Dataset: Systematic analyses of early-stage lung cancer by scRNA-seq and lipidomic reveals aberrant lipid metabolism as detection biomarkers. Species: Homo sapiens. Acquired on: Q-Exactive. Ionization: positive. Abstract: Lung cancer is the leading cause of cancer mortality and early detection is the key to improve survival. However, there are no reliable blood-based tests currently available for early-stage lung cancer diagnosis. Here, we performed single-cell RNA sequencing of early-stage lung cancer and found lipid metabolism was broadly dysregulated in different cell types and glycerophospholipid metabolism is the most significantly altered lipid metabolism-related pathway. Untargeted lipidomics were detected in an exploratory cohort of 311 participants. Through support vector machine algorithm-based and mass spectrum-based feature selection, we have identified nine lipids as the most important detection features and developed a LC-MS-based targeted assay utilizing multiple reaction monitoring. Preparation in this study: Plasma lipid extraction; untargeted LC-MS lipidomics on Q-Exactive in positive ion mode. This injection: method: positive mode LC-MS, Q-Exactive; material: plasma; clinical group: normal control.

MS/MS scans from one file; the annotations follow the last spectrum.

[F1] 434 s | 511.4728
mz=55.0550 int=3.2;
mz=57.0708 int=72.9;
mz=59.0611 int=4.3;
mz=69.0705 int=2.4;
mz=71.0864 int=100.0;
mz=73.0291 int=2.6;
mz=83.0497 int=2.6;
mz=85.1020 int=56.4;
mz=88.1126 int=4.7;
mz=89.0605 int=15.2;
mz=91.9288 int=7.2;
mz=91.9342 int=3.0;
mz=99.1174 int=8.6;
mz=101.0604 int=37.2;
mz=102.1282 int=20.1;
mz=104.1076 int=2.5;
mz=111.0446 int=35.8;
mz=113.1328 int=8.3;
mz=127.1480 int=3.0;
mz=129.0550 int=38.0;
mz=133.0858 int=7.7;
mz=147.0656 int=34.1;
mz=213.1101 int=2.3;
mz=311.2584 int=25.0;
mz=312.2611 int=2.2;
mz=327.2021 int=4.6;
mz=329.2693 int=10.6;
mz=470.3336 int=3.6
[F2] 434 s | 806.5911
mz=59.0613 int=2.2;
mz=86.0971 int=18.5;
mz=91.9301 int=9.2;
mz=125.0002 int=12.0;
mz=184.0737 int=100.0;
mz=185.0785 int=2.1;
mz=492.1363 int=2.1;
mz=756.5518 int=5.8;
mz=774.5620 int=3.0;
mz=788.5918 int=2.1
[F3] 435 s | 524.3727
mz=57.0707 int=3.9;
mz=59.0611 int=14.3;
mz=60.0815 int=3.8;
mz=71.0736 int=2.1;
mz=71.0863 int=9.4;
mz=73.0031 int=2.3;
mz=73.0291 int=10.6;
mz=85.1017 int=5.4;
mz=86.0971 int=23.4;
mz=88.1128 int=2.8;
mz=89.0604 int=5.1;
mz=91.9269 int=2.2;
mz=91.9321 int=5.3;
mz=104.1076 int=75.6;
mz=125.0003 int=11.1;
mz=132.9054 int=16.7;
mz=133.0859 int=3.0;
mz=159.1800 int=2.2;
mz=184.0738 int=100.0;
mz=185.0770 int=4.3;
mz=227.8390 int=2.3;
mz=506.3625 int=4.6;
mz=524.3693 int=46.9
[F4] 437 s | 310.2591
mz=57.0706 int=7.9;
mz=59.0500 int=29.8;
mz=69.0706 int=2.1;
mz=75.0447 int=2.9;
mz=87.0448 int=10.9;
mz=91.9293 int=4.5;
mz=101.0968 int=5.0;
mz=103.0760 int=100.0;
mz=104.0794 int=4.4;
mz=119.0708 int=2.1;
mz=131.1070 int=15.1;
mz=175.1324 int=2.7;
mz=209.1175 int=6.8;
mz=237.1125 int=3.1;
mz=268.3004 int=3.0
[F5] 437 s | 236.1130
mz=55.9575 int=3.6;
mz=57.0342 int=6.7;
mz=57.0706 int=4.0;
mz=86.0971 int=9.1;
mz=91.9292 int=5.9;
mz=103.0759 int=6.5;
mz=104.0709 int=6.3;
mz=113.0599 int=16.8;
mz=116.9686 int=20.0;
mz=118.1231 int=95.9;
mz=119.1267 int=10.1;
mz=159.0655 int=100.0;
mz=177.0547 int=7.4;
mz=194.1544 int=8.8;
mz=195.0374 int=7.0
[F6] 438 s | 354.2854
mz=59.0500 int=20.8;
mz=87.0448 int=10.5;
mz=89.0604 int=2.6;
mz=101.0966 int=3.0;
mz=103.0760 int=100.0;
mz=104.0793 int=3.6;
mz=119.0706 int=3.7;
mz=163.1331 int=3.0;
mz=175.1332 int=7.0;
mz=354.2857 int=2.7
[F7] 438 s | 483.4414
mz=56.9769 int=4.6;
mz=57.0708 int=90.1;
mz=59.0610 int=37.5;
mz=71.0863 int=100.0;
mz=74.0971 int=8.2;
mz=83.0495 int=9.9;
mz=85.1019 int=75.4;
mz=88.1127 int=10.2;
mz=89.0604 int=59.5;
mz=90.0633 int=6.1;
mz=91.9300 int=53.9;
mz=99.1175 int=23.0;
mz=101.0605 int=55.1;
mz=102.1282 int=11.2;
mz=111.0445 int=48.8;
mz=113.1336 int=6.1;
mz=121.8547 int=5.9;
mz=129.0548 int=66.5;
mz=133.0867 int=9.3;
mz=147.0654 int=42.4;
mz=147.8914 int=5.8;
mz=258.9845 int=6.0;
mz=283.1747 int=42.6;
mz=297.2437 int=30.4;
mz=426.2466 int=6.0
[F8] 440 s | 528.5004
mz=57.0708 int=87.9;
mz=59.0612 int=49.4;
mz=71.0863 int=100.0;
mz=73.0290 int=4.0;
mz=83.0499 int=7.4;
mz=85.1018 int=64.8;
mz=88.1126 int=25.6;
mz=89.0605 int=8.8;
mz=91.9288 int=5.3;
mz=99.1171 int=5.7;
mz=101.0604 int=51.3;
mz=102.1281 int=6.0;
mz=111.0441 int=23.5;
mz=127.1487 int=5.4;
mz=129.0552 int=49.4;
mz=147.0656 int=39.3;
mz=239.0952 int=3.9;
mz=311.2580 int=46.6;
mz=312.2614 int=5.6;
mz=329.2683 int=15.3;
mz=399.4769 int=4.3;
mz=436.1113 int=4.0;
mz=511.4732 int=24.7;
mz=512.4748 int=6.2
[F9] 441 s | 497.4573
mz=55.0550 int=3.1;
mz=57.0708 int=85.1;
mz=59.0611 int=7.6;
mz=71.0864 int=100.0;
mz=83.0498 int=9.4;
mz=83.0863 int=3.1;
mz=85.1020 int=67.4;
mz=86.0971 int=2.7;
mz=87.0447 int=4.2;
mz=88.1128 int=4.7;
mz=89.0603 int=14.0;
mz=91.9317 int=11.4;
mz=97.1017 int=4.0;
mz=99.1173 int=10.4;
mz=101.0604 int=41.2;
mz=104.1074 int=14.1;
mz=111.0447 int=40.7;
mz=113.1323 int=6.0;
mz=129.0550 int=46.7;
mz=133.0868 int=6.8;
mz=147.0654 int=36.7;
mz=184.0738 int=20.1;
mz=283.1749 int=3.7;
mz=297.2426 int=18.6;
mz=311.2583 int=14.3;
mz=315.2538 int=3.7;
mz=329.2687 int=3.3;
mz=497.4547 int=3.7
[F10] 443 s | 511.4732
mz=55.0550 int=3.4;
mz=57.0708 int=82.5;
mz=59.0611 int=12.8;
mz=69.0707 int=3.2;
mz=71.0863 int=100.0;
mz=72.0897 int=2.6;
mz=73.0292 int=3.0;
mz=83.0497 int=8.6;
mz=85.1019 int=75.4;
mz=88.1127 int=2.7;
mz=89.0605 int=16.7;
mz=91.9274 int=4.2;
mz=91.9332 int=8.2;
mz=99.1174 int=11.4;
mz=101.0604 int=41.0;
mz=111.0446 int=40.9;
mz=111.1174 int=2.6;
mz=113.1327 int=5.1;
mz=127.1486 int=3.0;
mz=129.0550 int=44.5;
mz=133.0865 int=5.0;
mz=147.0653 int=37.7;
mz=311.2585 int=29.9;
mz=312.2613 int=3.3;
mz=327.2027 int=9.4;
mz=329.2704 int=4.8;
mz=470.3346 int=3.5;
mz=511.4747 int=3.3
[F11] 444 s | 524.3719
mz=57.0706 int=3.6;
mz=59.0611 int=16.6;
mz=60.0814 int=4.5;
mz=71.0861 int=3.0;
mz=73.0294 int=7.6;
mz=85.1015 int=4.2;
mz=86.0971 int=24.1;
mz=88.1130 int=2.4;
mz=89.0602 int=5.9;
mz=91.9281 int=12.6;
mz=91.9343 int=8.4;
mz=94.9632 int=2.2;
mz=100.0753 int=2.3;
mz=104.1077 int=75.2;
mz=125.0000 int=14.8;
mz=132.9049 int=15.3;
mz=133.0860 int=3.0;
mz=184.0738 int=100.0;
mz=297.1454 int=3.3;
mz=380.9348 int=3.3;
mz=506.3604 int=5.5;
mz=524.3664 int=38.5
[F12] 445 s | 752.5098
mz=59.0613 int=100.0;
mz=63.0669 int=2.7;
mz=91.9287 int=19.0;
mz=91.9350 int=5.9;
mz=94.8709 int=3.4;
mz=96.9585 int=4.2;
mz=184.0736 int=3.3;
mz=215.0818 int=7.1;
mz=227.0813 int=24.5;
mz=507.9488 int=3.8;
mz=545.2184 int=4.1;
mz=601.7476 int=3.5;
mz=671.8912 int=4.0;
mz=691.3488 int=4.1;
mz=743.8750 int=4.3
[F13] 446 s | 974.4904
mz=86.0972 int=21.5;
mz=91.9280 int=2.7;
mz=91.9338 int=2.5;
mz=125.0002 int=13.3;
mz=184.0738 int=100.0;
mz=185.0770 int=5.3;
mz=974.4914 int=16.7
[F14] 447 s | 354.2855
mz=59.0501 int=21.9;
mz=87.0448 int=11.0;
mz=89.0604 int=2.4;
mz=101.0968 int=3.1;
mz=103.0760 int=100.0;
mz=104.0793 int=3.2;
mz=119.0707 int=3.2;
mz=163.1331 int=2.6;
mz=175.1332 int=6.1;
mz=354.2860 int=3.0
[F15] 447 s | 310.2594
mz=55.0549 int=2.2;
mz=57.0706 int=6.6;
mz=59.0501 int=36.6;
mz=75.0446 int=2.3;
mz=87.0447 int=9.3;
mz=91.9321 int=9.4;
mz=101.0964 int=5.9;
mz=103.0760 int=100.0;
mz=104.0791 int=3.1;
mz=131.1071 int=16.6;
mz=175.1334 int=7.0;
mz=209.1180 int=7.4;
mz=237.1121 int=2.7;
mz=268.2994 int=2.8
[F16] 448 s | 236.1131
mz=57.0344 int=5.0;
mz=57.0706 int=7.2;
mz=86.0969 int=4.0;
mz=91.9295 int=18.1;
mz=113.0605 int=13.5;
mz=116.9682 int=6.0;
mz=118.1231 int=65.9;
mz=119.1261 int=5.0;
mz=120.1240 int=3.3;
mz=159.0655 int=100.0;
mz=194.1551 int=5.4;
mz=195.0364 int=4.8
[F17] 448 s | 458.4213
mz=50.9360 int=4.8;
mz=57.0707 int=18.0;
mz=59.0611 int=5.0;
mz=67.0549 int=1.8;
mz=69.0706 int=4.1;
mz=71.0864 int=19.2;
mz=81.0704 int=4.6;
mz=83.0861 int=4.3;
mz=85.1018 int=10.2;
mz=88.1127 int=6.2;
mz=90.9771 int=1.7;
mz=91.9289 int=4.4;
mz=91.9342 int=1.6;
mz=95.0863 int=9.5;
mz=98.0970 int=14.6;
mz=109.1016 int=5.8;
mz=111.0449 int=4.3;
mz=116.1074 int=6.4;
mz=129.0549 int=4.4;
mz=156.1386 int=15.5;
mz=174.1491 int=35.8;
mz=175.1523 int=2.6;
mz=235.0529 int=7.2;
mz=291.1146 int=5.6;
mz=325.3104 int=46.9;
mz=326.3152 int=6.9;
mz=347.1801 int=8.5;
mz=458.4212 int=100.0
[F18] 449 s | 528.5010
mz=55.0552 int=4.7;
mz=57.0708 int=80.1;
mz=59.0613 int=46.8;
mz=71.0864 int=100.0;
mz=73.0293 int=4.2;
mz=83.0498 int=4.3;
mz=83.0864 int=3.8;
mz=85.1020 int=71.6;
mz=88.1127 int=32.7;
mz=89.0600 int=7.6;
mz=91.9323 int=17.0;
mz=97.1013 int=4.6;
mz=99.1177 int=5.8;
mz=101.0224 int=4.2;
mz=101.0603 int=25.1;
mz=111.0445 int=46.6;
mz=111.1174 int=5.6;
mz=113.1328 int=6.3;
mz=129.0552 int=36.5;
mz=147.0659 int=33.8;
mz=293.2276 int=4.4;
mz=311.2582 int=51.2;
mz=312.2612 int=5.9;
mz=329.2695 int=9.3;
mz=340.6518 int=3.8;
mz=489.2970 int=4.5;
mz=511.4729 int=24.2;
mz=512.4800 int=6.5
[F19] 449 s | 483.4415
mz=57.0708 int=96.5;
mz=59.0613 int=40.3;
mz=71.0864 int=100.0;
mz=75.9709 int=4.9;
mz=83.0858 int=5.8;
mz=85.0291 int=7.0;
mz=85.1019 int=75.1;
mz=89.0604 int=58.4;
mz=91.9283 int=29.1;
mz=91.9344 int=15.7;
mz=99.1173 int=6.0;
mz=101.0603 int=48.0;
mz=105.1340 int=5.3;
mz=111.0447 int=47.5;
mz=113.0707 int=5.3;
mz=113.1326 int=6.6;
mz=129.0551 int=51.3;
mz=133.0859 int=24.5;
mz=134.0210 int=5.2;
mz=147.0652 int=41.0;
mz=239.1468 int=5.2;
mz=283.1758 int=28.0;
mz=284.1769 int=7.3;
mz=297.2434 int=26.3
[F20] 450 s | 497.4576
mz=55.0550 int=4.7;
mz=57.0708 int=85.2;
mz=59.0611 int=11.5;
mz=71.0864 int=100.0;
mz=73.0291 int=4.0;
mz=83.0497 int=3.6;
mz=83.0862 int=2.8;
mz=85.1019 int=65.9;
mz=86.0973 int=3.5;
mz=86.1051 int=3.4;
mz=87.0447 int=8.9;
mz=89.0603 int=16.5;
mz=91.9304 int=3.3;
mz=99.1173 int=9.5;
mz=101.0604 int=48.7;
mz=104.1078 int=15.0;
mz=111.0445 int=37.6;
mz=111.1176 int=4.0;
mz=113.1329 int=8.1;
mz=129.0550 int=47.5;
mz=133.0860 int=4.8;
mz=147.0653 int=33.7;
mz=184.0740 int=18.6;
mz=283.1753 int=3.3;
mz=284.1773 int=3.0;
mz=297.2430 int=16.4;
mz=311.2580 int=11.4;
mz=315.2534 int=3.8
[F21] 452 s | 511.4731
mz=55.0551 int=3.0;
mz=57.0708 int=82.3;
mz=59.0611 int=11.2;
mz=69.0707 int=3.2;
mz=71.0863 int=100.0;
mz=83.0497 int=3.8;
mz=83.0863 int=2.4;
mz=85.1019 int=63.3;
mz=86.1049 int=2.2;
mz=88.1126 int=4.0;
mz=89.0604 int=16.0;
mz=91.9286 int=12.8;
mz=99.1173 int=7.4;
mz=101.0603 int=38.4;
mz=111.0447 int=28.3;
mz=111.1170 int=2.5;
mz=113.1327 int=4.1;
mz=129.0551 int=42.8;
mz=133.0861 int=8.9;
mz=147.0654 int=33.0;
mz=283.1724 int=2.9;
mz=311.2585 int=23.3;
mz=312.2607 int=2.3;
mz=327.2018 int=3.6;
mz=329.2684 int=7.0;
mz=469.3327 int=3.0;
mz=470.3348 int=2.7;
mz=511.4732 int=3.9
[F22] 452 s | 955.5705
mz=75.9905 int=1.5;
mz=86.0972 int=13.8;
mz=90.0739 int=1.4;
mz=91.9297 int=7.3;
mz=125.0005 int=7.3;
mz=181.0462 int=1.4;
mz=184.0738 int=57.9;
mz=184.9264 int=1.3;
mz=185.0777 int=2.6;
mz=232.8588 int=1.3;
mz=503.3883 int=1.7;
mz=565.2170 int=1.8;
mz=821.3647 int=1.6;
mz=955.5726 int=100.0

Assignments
F1 (511.4728): Ion formula C32H63O4+; adduct and structure open. Likely class: Fatty Acyls.
Fragment ions: 329.2693 C19H37O4+; 311.2584 C19H35O3+; 147.0656 C6H11O4+; 129.0550 C6H9O3+; 113.1328 C8H17+; 111.0446 C6H7O2+; 101.0604 C5H9O2+; 99.1174 C7H15+; 85.1020 C6H13+; 71.0864 C5H11+; 57.0708 C4H9+
F2 (806.5911): Not annotated.
F3 (524.3727): lysophosphatidylcholine; LPC 18:0; C26H54NO7P; [M+H]+. Branching and the place of the chain on the backbone are not determined.
Fragment ions: 524.3693 precursor; 506.3625 C26H53NO6P+ (loss of H2O); 125.0003 C2H6O4P+; 104.1076 C5H14NO+; 86.0971 C5H12N+; 85.1017 C6H13+; 73.0291 C3H5O2+; 71.0863 C5H11+
F4 (310.2591): Likely formula C15H32O5 ([M+NH4]+, ion C15H36NO5+). Likely class: Organooxygen compounds.
Ranked candidates for C15H32O5 [M+NH4]+: CCCCOCCOCCOCOCCOCCCC (in silico) (0.19); something else (0.81)
Fragment ions: 131.1070 C7H15O2+; 103.0760 C5H11O2+; 101.0968 C6H13O+; 87.0448 C4H7O2+; 59.0500 C3H7O+; 57.0706 C4H9+
F5 (236.1130): Ion formula C9H18NO6+; adduct and structure open.
Fragment ions: 159.0655 C7H11O4+ (loss of C2H7NO2); 113.0599 C6H9O2+; 103.0759 C5H11O2+; 57.0342 C3H5O+
F6 (354.2854): Likely formula C17H36O6 ([M+NH4]+, ion C17H40NO6+). Likely class: Organooxygen compounds.
Ranked candidates for C17H36O6 [M+NH4]+: CCCCOCCOCCOCOCCOCCOCCCC (0.42); something else (0.58)
Fragment ions: 354.2857 precursor; 175.1332 C9H19O3+; 103.0760 C5H11O2+; 87.0448 C4H7O2+; 59.0500 C3H7O+
F7 (483.4414): Likely formula C30H58O4 ([M+H]+, ion C30H59O4+). Likely class: Fatty Acyls.
Ranked candidates for C30H58O4 [M+H]+: bis(10-methylundecyl) hexanedioate, CC(C)CCCCCCCCCOC(=O)CCCCC(=O)OCCCCCCCCCC(C)C (0.24); didodecyl hexanedioate, CCCCCCCCCCCCOC(=O)CCCCC(=O)OCCCCCCCCCCCC (0.09); bis(2-ethyldecyl) hexanedioate, CCCCCCCCC(CC)COC(=O)CCCCC(=O)OCC(CC)CCCCCCCC (0.05); bis(2-butyloctyl) hexanedioate, CCCCCCC(CCCC)COC(=O)CCCCC(=O)OCC(CCCC)CCCCCC (0.04); something else (0.58)
Fragment ions: 297.2437 C18H33O3+; 147.0654 C6H11O4+; 129.0548 C6H9O3+; 113.1336 C8H17+; 111.0445 C6H7O2+; 101.0605 C5H9O2+; 99.1175 C7H15+; 85.1019 C6H13+; 83.0495 C5H7O+; 71.0863 C5H11+; 57.0708 C4H9+
F8 (528.5004): Ion formula C32H66NO4+; adduct and structure open. Likely class: Fatty Acyls.
Fragment ions: 511.4732 C32H63O4+ (loss of NH3); 329.2683 C19H37O4+; 147.0656 C6H11O4+; 129.0552 C6H9O3+; 127.1487 C9H19+; 111.0441 C6H7O2+; 101.0604 C5H9O2+; 99.1171 C7H15+; 85.1018 C6H13+; 83.0499 C5H7O+; 71.0863 C5H11+; 57.0708 C4H9+
F9 (497.4573): Ion formula C31H61O4+; adduct and structure open. Likely class: Fatty Acyls.
Fragment ions: 497.4547 precursor; 311.2583 C19H35O3+; 297.2426 C18H33O3+; 147.0654 C6H11O4+; 129.0550 C6H9O3+; 113.1323 C8H17+; 111.0447 C6H7O2+; 101.0604 C5H9O2+; 99.1173 C7H15+; 97.1017 C7H13+; 87.0447 C4H7O2+; 85.1020 C6H13+; 83.0498 C5H7O+; 71.0864 C5H11+; 57.0708 C4H9+
F10 (511.4732): Ion formula C32H63O4+; adduct and structure open. Likely class: Fatty Acyls.
Fragment ions: 511.4747 precursor; 329.2704 C19H37O4+; 311.2585 C19H35O3+; 147.0653 C6H11O4+; 129.0550 C6H9O3+; 113.1327 C8H17+; 111.0446 C6H7O2+; 101.0604 C5H9O2+; 99.1174 C7H15+; 85.1019 C6H13+; 83.0497 C5H7O+; 71.0863 C5H11+; 57.0708 C4H9+
F11 (524.3719): [M+H]+ of LPC 18:0, C26H54NO7P (rule-based lipid annotation).
Fragment ions: 506.3604 C26H53NO6P+ (loss of H2O); 125.0000 C2H6O4P+; 104.1077 C5H14NO+; 86.0971 C5H12N+; 85.1015 C6H13+; 73.0294 C3H5O2+; 60.0814 C3H10N+
F12 (752.5098): Unassigned.
F13 (974.4904): Unassigned.
F14 (354.2855): Likely formula C17H36O6 ([M+NH4]+, ion C17H40NO6+). Likely class: Organooxygen compounds.
Ranked candidates for C17H36O6 [M+NH4]+: CCCCOCCOCCOCOCCOCCOCCCC (0.42); something else (0.58)
Fragment ions: 354.2860 precursor; 175.1332 C9H19O3+; 103.0760 C5H11O2+; 87.0448 C4H7O2+; 59.0501 C3H7O+
F15 (310.2594): Likely formula C15H32O5 ([M+NH4]+, ion C15H36NO5+). Likely class: Organooxygen compounds.
Ranked candidates for C15H32O5 [M+NH4]+: CCCCOCCOCCOCOCCOCCCC (in silico) (0.19); something else (0.81)
Fragment ions: 131.1071 C7H15O2+; 103.0760 C5H11O2+; 101.0964 C6H13O+; 87.0447 C4H7O2+; 59.0501 C3H7O+; 57.0706 C4H9+
F16 (236.1131): Ion formula C9H18NO6+; adduct and structure open.
Fragment ions: 159.0655 C7H11O4+ (loss of C2H7NO2); 113.0605 C6H9O2+; 57.0706 C4H9+; 57.0344 C3H5O+
F17 (458.4213): Ion formula C27H56NO4+; adduct and structure open. Likely class: Fatty Acyls.
Fragment ions: 458.4212 precursor; 325.3104 C21H41O2+; 174.1491 C9H20NO2+; 156.1386 C9H18NO+; 129.0549 C6H9O3+; 116.1074 C6H14NO+; 111.0449 C6H7O2+; 109.1016 C8H13+; 98.0970 C6H12N+; 95.0863 C7H11+; 88.1127 C5H14N+; 85.1018 C6H13+; 83.0861 C6H11+; 81.0704 C6H9+; 71.0864 C5H11+; 69.0706 C5H9+; 57.0707 C4H9+
F18 (528.5010): Ion formula C32H66NO4+; adduct and structure open. Likely class: Fatty Acyls.
Fragment ions: 511.4729 C32H63O4+ (loss of NH3); 329.2695 C19H37O4+; 147.0659 C6H11O4+; 129.0552 C6H9O3+; 113.1328 C8H17+; 111.1174 C8H15+; 111.0445 C6H7O2+; 101.0603 C5H9O2+; 99.1177 C7H15+; 97.1013 C7H13+; 85.1020 C6H13+; 83.0498 C5H7O+; 73.0293 C3H5O2+; 71.0864 C5H11+; 57.0708 C4H9+; 55.0552 C4H7+
F19 (483.4415): Likely formula C30H58O4 ([M+H]+, ion C30H59O4+). Likely class: Fatty Acyls.
Ranked candidates for C30H58O4 [M+H]+: bis(10-methylundecyl) hexanedioate, CC(C)CCCCCCCCCOC(=O)CCCCC(=O)OCCCCCCCCCC(C)C (0.24); didodecyl hexanedioate, CCCCCCCCCCCCOC(=O)CCCCC(=O)OCCCCCCCCCCCC (0.09); bis(2-ethyldecyl) hexanedioate, CCCCCCCCC(CC)COC(=O)CCCCC(=O)OCC(CC)CCCCCCCC (0.05); bis(2-butyloctyl) hexanedioate, CCCCCCC(CCCC)COC(=O)CCCCC(=O)OCC(CCCC)CCCCCC (0.04); something else (0.58)
Fragment ions: 297.2434 C18H33O3+; 147.0652 C6H11O4+; 129.0551 C6H9O3+; 113.1326 C8H17+; 111.0447 C6H7O2+; 101.0603 C5H9O2+; 99.1173 C7H15+; 85.1019 C6H13+; 85.0291 C4H5O2+; 83.0858 C6H11+; 71.0864 C5H11+; 57.0708 C4H9+
F20 (497.4576): Ion formula C31H61O4+; adduct and structure open. Likely class: Fatty Acyls.
Fragment ions: 311.2580 C19H35O3+; 297.2430 C18H33O3+; 147.0653 C6H11O4+; 129.0550 C6H9O3+; 113.1329 C8H17+; 111.0445 C6H7O2+; 101.0604 C5H9O2+; 99.1173 C7H15+; 87.0447 C4H7O2+; 85.1019 C6H13+; 73.0291 C3H5O2+; 71.0864 C5H11+; 57.0708 C4H9+; 55.0550 C4H7+
F21 (511.4731): Ion formula C32H63O4+; adduct and structure open. Likely class: Fatty Acyls.
Fragment ions: 511.4732 precursor; 329.2684 C19H37O4+; 311.2585 C19H35O3+; 147.0654 C6H11O4+; 129.0551 C6H9O3+; 113.1327 C8H17+; 111.0447 C6H7O2+; 101.0603 C5H9O2+; 99.1173 C7H15+; 85.1019 C6H13+; 71.0863 C5H11+; 57.0708 C4H9+
F22 (955.5705): No annotation.
